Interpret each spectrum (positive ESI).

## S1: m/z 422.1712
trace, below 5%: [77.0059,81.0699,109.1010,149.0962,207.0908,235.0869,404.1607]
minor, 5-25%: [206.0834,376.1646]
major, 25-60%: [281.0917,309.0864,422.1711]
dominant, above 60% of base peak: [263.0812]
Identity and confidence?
Likely formula C23H23N3O5 ([M+H]+, ion C23H24N3O5+). Estimated probability 0.88. Eluted at 5.3 min.
Possible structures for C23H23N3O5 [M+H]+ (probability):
CC(C)CC(NC(=O)c1cc2c([nH]c3ccccc32)c(-c2ccc(CO)o2)n1)C(=O)O (in silico), p=0.11
CCC(C)C(NC(=O)c1cc2c([nH]c3ccccc32)c(-c2ccc(CO)o2)n1)C(=O)O (in silico), p=0.08
none of these, p=0.81
Fragment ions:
206.0834 C14H10N2+•
263.0812 C16H11N2O2+
281.0917 C16H13N2O3+
309.0864 C17H13N2O4+
376.1646 C22H22N3O3+ (CH2O2 lost)
422.1711 C23H24N3O5+ (precursor)

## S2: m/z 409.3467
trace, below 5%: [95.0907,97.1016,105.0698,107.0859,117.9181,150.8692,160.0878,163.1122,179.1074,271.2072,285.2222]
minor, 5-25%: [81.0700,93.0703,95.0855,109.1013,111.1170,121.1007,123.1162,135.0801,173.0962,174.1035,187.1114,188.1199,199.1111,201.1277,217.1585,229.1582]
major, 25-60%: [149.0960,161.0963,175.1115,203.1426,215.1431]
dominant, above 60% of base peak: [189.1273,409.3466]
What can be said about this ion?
Tentative composition C29H45O+. Likely class: Prenol lipids. Estimated probability 0.76. Eluted at 5.3 min.
Fragment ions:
81.0700 C6H9+
93.0703 C7H9+
95.0855 C7H11+
97.1016 C7H13+
105.0698 C8H9+
107.0859 C8H11+
109.1013 C8H13+
111.1170 C8H15+
121.1007 C9H13+
123.1162 C9H15+
135.0801 C9H11O+
149.0960 C10H13O+
161.0963 C11H13O+
163.1122 C11H15O+
173.0962 C12H13O+
175.1115 C12H15O+
187.1114 C13H15O+
189.1273 C13H17O+
199.1111 C14H15O+
201.1277 C14H17O+
203.1426 C14H19O+
215.1431 C15H19O+
217.1585 C15H21O+
229.1582 C16H21O+
409.3466 C29H45O+ (precursor)

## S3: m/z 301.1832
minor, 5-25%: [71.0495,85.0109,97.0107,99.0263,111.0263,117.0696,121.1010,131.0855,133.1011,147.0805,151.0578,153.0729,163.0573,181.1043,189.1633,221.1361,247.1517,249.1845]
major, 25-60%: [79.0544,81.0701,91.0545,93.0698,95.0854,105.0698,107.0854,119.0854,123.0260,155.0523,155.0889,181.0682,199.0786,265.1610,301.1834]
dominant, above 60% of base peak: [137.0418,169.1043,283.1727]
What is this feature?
The ion is best explained as C16H29O3S+. Eluted at 5.3 min.
Fragment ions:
71.0495 C4H7O+
79.0544 C6H7+
81.0701 C6H9+
85.0109 C4H5S+
91.0545 C7H7+
93.0698 C7H9+
95.0854 C7H11+
97.0107 C5H5S+
99.0263 C5H7S+
105.0698 C8H9+
107.0854 C8H11+
111.0263 C6H7S+
117.0696 C9H9+
119.0854 C9H11+
121.1010 C9H13+
123.0260 C7H7S+
131.0855 C10H11+
133.1011 C10H13+
137.0418 C8H9S+
147.0805 C10H11O+
151.0578 C9H11S+
153.0729 C9H13S+
155.0523 C8H11OS+
155.0889 C9H15S+
163.0573 C10H11S+
169.1043 C10H17S+
181.1043 C11H17S+
189.1633 C14H21+
199.0786 C10H15O2S+
247.1517 C16H23S+ (3 H2O lost)
249.1845 C16H25O2+ (H4OS lost)
265.1610 C16H25OS+ (2 H2O lost)
283.1727 C16H27O2S+ (H2O lost)
301.1834 C16H29O3S+ (precursor)

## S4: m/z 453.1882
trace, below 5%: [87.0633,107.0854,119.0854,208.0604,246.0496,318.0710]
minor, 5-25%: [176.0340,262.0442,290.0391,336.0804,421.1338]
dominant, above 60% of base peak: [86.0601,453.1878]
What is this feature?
Unknown. Eluted at 5.3 min.

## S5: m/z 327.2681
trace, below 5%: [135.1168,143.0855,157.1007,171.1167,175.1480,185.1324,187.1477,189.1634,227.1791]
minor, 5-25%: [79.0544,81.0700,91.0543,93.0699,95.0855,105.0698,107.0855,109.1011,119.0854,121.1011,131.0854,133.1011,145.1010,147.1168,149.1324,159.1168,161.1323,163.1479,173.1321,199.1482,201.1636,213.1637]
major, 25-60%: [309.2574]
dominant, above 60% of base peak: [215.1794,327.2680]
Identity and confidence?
The ion is C23H35O+. Likely class: Steroids and steroid derivatives. Estimated probability 0.96. Eluted at 5.3 min.
Fragment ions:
79.0544 C6H7+
81.0700 C6H9+
91.0543 C7H7+
93.0699 C7H9+
95.0855 C7H11+
105.0698 C8H9+
107.0855 C8H11+
109.1011 C8H13+
119.0854 C9H11+
121.1011 C9H13+
131.0854 C10H11+
133.1011 C10H13+
145.1010 C11H13+
147.1168 C11H15+
149.1324 C11H17+
159.1168 C12H15+
161.1323 C12H17+
163.1479 C12H19+
173.1321 C13H17+
175.1480 C13H19+
187.1477 C14H19+
199.1482 C15H19+
201.1636 C15H21+
213.1637 C16H21+
215.1794 C16H23+
227.1791 C17H23+
309.2574 C23H33+ (H2O lost)
327.2680 C23H35O+ (precursor)

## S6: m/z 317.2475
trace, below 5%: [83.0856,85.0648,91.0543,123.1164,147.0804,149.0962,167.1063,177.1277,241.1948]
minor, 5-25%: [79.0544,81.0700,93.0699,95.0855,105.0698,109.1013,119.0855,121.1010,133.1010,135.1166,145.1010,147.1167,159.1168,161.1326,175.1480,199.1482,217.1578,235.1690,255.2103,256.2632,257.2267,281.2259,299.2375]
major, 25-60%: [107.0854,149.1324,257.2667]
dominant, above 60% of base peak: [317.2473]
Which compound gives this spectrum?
The ion is C21H33O2+. Likely class: Steroids and steroid derivatives. Estimated probability 1.00. Eluted at 5.4 min.
Possible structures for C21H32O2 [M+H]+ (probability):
CC(=O)C1=CCC2C3CCC4CC(O)CCC4(C)C3CCC12C, p=0.23
CC(=O)C1CC(=O)C2C3CCC4CCCCC4(C)C3CCC12C, p=0.03
none of these, p=0.74
Fragment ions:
79.0544 C6H7+
81.0700 C6H9+
83.0856 C6H11+
85.0648 C5H9O+
91.0543 C7H7+
93.0699 C7H9+
95.0855 C7H11+
105.0698 C8H9+
107.0854 C8H11+
109.1013 C8H13+
119.0855 C9H11+
121.1010 C9H13+
123.1164 C9H15+
133.1010 C10H13+
135.1166 C10H15+
145.1010 C11H13+
147.0804 C10H11O+
147.1167 C11H15+
149.0962 C10H13O+
149.1324 C11H17+
159.1168 C12H15+
161.1326 C12H17+
167.1063 C10H15O2+
175.1480 C13H19+
177.1277 C12H17O+
199.1482 C15H19+
217.1578 C15H21O+
235.1690 C15H23O2+ (C6H10 lost)
241.1948 C18H25+ (C3H8O2 lost)
255.2103 C19H27+ (C2H6O2 lost)
257.2267 C19H29+ (C2H4O2 lost)
281.2259 C21H29+ (2 H2O lost)
299.2375 C21H31O+ (H2O lost)
317.2473 C21H33O2+ (precursor)

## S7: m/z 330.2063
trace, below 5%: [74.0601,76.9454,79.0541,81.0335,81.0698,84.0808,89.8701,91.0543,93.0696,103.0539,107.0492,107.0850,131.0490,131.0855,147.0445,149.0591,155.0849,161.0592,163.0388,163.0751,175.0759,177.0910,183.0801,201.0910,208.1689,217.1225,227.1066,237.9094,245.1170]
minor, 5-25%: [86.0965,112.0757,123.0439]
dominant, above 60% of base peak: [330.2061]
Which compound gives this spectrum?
Likely formula C20H27NO3 ([M+H]+, ion C20H28NO3+). Likely class: Piperidines. Estimated probability 0.78. Eluted at 5.4 min.
Possible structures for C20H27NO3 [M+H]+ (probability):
O=C(C=CC=CCCCCc1ccc(O)c(O)c1)N1CCCCC1 (in silico), p=0.18
none of these, p=0.82
Fragment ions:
74.0601 C3H8NO+
79.0541 C6H7+
81.0335 C5H5O+
81.0698 C6H9+
84.0808 C5H10N+
86.0965 C5H12N+
91.0543 C7H7+
93.0696 C7H9+
103.0539 C8H7+
107.0492 C7H7O+
107.0850 C8H11+
112.0757 C6H10NO+
123.0439 C7H7O2+
131.0490 C9H7O+
131.0855 C10H11+
147.0445 C9H7O2+
149.0591 C9H9O2+
155.0849 C12H11+
161.0592 C10H9O2+
163.0388 C9H7O3+
163.0751 C10H11O2+
175.0759 C11H11O2+
177.0910 C11H13O2+
183.0801 C13H11O+
201.0910 C13H13O2+
208.1689 C13H22NO+
217.1225 C14H17O2+
227.1066 C15H15O2+
245.1170 C15H17O3+ (C5H11N lost)
330.2061 C20H28NO3+ (precursor)

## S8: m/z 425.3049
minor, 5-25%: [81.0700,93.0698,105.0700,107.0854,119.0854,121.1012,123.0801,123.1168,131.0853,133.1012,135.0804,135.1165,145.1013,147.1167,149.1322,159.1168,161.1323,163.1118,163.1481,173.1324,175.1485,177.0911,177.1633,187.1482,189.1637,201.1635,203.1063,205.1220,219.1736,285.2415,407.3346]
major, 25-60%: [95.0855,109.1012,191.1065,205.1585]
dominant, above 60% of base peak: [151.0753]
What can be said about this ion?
The ion is C28H41O3+. Likely class: Prenol lipids. Estimated probability 1.00. Eluted at 5.4 min.
Fragment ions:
81.0700 C6H9+
93.0698 C7H9+
95.0855 C7H11+
105.0700 C8H9+
107.0854 C8H11+
109.1012 C8H13+
119.0854 C9H11+
121.1012 C9H13+
123.0801 C8H11O+
123.1168 C9H15+
131.0853 C10H11+
133.1012 C10H13+
135.0804 C9H11O+
135.1165 C10H15+
145.1013 C11H13+
147.1167 C11H15+
149.1322 C11H17+
151.0753 C9H11O2+
159.1168 C12H15+
161.1323 C12H17+
163.1118 C11H15O+
163.1481 C12H19+
173.1324 C13H17+
175.1485 C13H19+
177.0911 C11H13O2+
177.1633 C13H21+
187.1482 C14H19+
189.1637 C14H21+
191.1065 C12H15O2+
201.1635 C15H21+
203.1063 C13H15O2+
205.1220 C13H17O2+
205.1585 C14H21O+
219.1736 C15H23O+
285.2415 C17H33O3+

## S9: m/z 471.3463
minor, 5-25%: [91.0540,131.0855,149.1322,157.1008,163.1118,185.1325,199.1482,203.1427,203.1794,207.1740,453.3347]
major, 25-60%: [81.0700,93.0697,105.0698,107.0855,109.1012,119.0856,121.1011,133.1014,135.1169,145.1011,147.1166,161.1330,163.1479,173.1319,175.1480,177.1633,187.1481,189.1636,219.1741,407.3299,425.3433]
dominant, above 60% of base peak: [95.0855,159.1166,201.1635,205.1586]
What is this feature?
Likely formula C30H46O4 ([M+H]+, ion C30H47O4+). Likely class: Prenol lipids. Estimated probability 0.94. Eluted at 5.4 min.
Possible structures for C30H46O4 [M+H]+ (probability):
C=C(C)C1CCC2(C(=O)O)CCC3(C)C(CCC4C5(C)CCC(=O)C(C)(C)C5C(O)CC43C)C12, p=0.10
Gypsogenin, CC1(C)CCC2(C(=O)O)CCC3(C)C(=CCC4C5(C)CCC(O)C(C)(C=O)C5CCC43C)C2C1, p=0.07
none of these, p=0.83
Fragment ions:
81.0700 C6H9+
91.0540 C7H7+
93.0697 C7H9+
95.0855 C7H11+
105.0698 C8H9+
107.0855 C8H11+
109.1012 C8H13+
119.0856 C9H11+
121.1011 C9H13+
131.0855 C10H11+
133.1014 C10H13+
135.1169 C10H15+
145.1011 C11H13+
147.1166 C11H15+
149.1322 C11H17+
157.1008 C12H13+
159.1166 C12H15+
161.1330 C12H17+
163.1118 C11H15O+
163.1479 C12H19+
173.1319 C13H17+
175.1480 C13H19+
177.1633 C13H21+
185.1325 C14H17+
187.1481 C14H19+
189.1636 C14H21+
199.1482 C15H19+
201.1635 C15H21+
203.1427 C14H19O+
203.1794 C15H23+
205.1586 C14H21O+
207.1740 C14H23O+
219.1741 C15H23O+
407.3299 C29H43O+ (CH2O2 + H2O lost)
453.3347 C30H45O3+ (H2O lost)

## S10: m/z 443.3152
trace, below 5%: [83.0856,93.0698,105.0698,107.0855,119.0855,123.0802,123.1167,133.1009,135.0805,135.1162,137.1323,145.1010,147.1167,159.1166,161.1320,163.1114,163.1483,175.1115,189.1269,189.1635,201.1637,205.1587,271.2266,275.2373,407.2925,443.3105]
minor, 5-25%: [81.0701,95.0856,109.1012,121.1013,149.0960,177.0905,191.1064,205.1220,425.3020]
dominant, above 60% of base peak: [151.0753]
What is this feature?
The ion is C28H43O4+. Likely class: Prenol lipids. Estimated probability 0.99. Eluted at 5.4 min.
Fragment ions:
81.0701 C6H9+
93.0698 C7H9+
95.0856 C7H11+
105.0698 C8H9+
107.0855 C8H11+
109.1012 C8H13+
121.1013 C9H13+
123.0802 C8H11O+
123.1167 C9H15+
145.1010 C11H13+
149.0960 C10H13O+
151.0753 C9H11O2+
177.0905 C11H13O2+
191.1064 C12H15O2+
205.1220 C13H17O2+
443.3105 C28H43O4+ (precursor)

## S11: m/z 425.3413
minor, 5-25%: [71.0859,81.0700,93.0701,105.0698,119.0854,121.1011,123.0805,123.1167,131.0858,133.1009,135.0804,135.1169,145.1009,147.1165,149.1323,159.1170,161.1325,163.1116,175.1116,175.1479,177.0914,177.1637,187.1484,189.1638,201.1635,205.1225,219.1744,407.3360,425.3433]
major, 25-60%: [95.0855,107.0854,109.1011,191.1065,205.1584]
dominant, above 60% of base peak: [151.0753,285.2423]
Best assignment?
The ion is C29H45O2+. Estimated probability 1.00. Eluted at 5.4 min.
Possible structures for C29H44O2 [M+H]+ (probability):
CC1(C)CCC2=C(C1)C1CCC3C4(C)CCC(=O)C(C)(C)C4CCC3(C)C1(C)CC2=O (in silico), p=0.11
alpha-Tocotrienol, CC(C)=CCCC(C)=CCCC(C)=CCCC1(C)CCc2c(C)c(O)c(C)c(C)c2O1, p=0.09
none of these, p=0.80
Fragment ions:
71.0859 C5H11+
81.0700 C6H9+
93.0701 C7H9+
95.0855 C7H11+
105.0698 C8H9+
107.0854 C8H11+
109.1011 C8H13+
119.0854 C9H11+
121.1011 C9H13+
123.0805 C8H11O+
123.1167 C9H15+
131.0858 C10H11+
133.1009 C10H13+
135.0804 C9H11O+
135.1169 C10H15+
145.1009 C11H13+
147.1165 C11H15+
149.1323 C11H17+
151.0753 C9H11O2+
159.1170 C12H15+
161.1325 C12H17+
163.1116 C11H15O+
175.1116 C12H15O+
175.1479 C13H19+
177.0914 C11H13O2+
177.1637 C13H21+
187.1484 C14H19+
189.1638 C14H21+
191.1065 C12H15O2+
201.1635 C15H21+
205.1225 C13H17O2+
205.1584 C14H21O+
219.1744 C15H23O+
425.3433 C29H45O2+ (precursor)

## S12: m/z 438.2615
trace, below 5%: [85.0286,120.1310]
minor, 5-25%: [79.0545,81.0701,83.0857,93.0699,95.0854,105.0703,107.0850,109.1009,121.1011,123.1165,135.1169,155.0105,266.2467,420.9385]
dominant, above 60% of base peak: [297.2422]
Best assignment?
LPE 15:1, C20H40NO7P, [M+H]+; lysophosphatidylethanolamine by its class-specific fragments. Eluted at 5.4 min.
Fragment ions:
79.0545 C6H7+
81.0701 C6H9+
83.0857 C6H11+
85.0286 C4H5O2+
93.0699 C7H9+
95.0854 C7H11+
105.0703 C8H9+
107.0850 C8H11+
109.1009 C8H13+
121.1011 C9H13+
123.1165 C9H15+
135.1169 C10H15+
155.0105 C3H8O5P+
266.2467 C17H32NO+
297.2422 C18H33O3+

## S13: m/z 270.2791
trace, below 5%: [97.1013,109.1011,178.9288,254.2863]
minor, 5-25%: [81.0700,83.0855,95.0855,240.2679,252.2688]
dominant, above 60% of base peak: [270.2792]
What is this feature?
The ion is C17H36NO+. Estimated probability 1.00. Eluted at 5.4 min.
Fragment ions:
81.0700 C6H9+
83.0855 C6H11+
95.0855 C7H11+
97.1013 C7H13+
109.1011 C8H13+
240.2679 C16H34N+ (CH2O lost)
252.2688 C17H34N+ (H2O lost)
270.2792 C17H36NO+ (precursor)

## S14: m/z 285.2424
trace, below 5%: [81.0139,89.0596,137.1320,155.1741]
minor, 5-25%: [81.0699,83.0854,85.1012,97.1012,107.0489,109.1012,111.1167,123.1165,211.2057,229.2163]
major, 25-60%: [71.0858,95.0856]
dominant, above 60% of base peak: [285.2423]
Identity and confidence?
The ion is C17H33O3+. Estimated probability 1.00. Eluted at 5.4 min.
Fragment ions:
71.0858 C5H11+
81.0699 C6H9+
83.0854 C6H11+
85.1012 C6H13+
95.0856 C7H11+
97.1012 C7H13+
107.0489 C7H7O+
109.1012 C8H13+
111.1167 C8H15+
123.1165 C9H15+
137.1320 C10H17+
211.2057 C14H27O+ (C3H6O2 lost)
229.2163 C14H29O2+ (C3H4O lost)
285.2423 C17H33O3+ (precursor)

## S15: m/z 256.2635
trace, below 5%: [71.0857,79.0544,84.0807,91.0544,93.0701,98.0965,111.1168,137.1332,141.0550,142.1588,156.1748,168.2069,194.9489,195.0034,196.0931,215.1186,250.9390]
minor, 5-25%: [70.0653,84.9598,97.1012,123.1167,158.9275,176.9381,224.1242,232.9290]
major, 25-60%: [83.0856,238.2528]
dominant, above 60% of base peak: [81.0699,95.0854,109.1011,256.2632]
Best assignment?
Likely formula C16H33NO ([M+H]+, ion C16H34NO+). Estimated probability 0.77. Eluted at 5.4 min.
Possible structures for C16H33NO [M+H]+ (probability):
CCCCCCCCCCCC=CCC(N)CO (in silico), p=0.09
16-aminohexadecan-2-one, CC(=O)CCCCCCCCCCCCCCN, p=0.06
none of these, p=0.85
Fragment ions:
70.0653 C4H8N+
79.0544 C6H7+
81.0699 C6H9+
83.0856 C6H11+
93.0701 C7H9+
95.0854 C7H11+
97.1012 C7H13+
109.1011 C8H13+
123.1167 C9H15+
156.1748 C10H22N+
238.2528 C16H32N+ (H2O lost)
256.2632 C16H34NO+ (precursor)

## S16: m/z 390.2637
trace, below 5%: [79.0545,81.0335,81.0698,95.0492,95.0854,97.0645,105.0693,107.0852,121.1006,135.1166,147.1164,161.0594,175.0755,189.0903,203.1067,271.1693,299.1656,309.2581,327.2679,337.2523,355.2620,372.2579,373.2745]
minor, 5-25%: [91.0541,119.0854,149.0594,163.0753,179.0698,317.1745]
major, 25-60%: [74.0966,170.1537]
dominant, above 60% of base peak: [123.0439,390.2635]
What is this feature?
The ion is C23H36NO4+. Estimated probability 0.97. Eluted at 5.5 min.
Fragment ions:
74.0966 C4H12N+
91.0541 C7H7+
95.0854 C7H11+
119.0854 C9H11+
123.0439 C7H7O2+
149.0594 C9H9O2+
163.0753 C10H11O2+
170.1537 C10H20NO+
179.0698 C10H11O3+
203.1067 C13H15O2+
317.1745 C19H25O4+ (C4H11N lost)
390.2635 C23H36NO4+ (precursor)

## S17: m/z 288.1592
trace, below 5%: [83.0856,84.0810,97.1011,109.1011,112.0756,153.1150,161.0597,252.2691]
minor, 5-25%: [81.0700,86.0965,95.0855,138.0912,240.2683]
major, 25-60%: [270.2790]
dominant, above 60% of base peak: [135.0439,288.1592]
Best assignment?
Likely formula C17H21NO3 ([M+H]+, ion C17H22NO3+). Likely class: Benzodioxoles. Estimated probability 0.95. Eluted at 5.5 min.
Possible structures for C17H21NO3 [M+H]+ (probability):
Piperanine, O=C(C=CCCc1ccc2c(c1)OCO2)N1CCCCC1, p=0.30
none of these, p=0.70
Fragment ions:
81.0700 C6H9+
83.0856 C6H11+
86.0965 C5H12N+
95.0855 C7H11+
112.0756 C6H10NO+
135.0439 C8H7O2+
138.0912 C8H12NO+
288.1592 C17H22NO3+ (precursor)

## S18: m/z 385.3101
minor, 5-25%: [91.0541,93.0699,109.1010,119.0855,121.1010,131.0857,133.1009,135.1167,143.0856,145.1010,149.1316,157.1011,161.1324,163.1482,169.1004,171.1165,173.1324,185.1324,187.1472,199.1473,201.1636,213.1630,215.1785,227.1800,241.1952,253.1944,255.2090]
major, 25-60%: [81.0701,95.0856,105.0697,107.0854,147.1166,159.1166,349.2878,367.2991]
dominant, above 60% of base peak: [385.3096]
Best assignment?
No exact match. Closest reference: 9-acetyl-17-hydroxy-10,14-dimethyl-20-oxahexacyclo[11.9.0.0<2,10>.0<4,9>.0<14, 19>.0<19,21>]docosane, CC(=O)C12CCCCC1CC1C3CC4OC45CC(O)CCC5(C)C3CCC12C ([M+H-H2O]+ 369.2788), shifted by +16.0313 (+CH4). Ion formula C26H41O2+. The link is tentative. Eluted at 5.5 min.
Fragment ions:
81.0701 C6H9+
91.0541 C7H7+
93.0699 C7H9+
95.0856 C7H11+
105.0697 C8H9+
107.0854 C8H11+
109.1010 C8H13+
119.0855 C9H11+
121.1010 C9H13+
131.0857 C10H11+
133.1009 C10H13+
135.1167 C10H15+
143.0856 C11H11+
145.1010 C11H13+
147.1166 C11H15+
149.1316 C11H17+
157.1011 C12H13+
159.1166 C12H15+
161.1324 C12H17+
163.1482 C12H19+
169.1004 C13H13+
171.1165 C13H15+
173.1324 C13H17+
185.1324 C14H17+
187.1472 C14H19+
199.1473 C15H19+
201.1636 C15H21+
213.1630 C16H21+
215.1785 C16H23+
227.1800 C17H23+
241.1952 C18H25+
349.2878 C26H37+ (2 H2O lost)
367.2991 C26H39O+ (H2O lost)
385.3096 C26H41O2+ (precursor)

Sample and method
The study covers: Homo sapiens, Solanum lycopersicum
Mass spectrometer: Q Exactive
Extract: 70/30 methanol/water, SPE
Group: mixture percent fecal 1_fecal 2_tomato_serum: 0_75_0_25
Method: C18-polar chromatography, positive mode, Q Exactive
Material: mixture of extracts
Project: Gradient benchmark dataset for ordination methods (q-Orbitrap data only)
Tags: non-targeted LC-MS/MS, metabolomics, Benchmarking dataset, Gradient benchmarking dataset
